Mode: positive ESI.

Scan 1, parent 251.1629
strong (>30%): 251.1617 [precursor]
medium (5-30%): 93.0703 [C7H9+ loss of C8H14O3] 133.1012 169.1220 [C10H17O2+ loss of C5H6O] 107.0858 [C8H11+ loss of C7H12O3] 123.0805 [C8H11O+ loss of C7H12O2] 111.0444 [C6H7O2+ loss of C9H16O] 95.0860 [C7H11+ loss of C8H12O3] 111.0806 [C7H11O+ loss of C8H12O2] 105.0701 [C8H9+ loss of C7H14O3] 109.0651 [C7H9O+ loss of C8H14O2] 81.0704 [C6H9+ loss of C9H14O3] 233.1533 [C15H21O2+ loss of H2O] 151.1116
Assignment: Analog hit: 5-hydroxyculmorin | CC1(C)C(O)CCC2(C)C3C(O)CC2(C)C(O)C31 | [M+H-2H2O]+ | delta +31.9898 | +O2. 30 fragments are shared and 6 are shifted. That gives C15H23O3+. Treat the relationship as a lead only. Retention time: 219 s.

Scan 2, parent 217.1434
strong (>30%): 135.1168 [C10H15+ loss of CH6O4] 217.1464 153.1273 [C10H17O+ loss of CH2O2 + H2O]
medium (5-30%): 107.0858 [C8H11+ loss of C3H10O4] 97.0652 [C6H9O+ loss of C5H12O3] 95.0859 [C7H11+ loss of C4H10O4] 81.0704 [C6H9+ loss of C5H12O4] 93.0703 [C7H9+ loss of C4H12O4] 145.1011 [C11H13+ loss of H8O4] 83.0861 [C6H11+ loss of C5H10O4] 159.1165 109.1015 [C8H13+ loss of C3H8O4] 136.1219 163.1140
Assignment: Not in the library, but it fragments like Dodecanedioic acid (O=C(O)CCCCCCCCCCC(=O)O) offset by -14.0157 = -CH2. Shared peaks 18, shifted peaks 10. Ion C11H21O4+, neutral C11H20O4. Reads as one CH2 fewer (demethylated form or lower homolog). The link is tentative. Retention time: 219 s.

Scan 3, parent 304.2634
strong (>30%): 304.2630 [precursor] 91.0546 [C7H7+]
medium (5-30%): 212.2006 [C13H26NO+ loss of C7H8]
weak (<5%): 213.2039 92.0579 137.0594 81.0704
Assignment: Composition C20H34NO+; not identified further. Confidence 1.00. Retention time: 229 s.

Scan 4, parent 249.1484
strong (>30%): 93.0703 [C7H9+ loss of C8H12O3] 249.1479 [precursor] 231.1379 [C15H19O2+ loss of H2O] 185.1351 203.1431 [C14H19O+ loss of CH2O2] 107.0493 [C7H7O+ loss of C8H14O2] 81.0705 [C6H9+ loss of C9H12O3] 125.0964 [C8H13O+ loss of C7H8O2] 107.0858 [C8H11+ loss of C7H10O3] 105.0714 123.0804 [C8H11O+ loss of C7H10O2] 95.0859 [C7H11+ loss of C8H10O3] 121.1012 [C9H13+ loss of C6H8O3] 229.0913
Assignment: Composition C15H21O3+; not identified further. Confidence 1.00. Retention time: 227 s.

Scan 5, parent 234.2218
strong (>30%): 234.2213 [precursor] 91.0546 [C7H7+ loss of C9H21N]
medium (5-30%): 142.1589 [C9H20N+ loss of C7H8]
weak (<5%): 92.0580 143.1625 107.0858 [C8H11+ loss of C8H17N] 93.0703 81.0703 105.0701 109.1015 119.0858 147.1170 95.0858 149.0965
Assignment: Composition C16H28N+; not identified further. Confidence 1.00. Retention time: 224 s.
Chance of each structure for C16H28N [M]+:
  benzyl-heptyl-dimethylazanium, CCCCCCC[N+](C)(C)Cc1ccccc1 (10%)
  not listed (90%)

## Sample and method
Source given for the study: environmental samples
Instrument: Q Exactive
Sample: setting: roommates apartment; material: surface swab; extract: 50% ethanol swab
Study: MS Human Habitat Group 4
MassIVE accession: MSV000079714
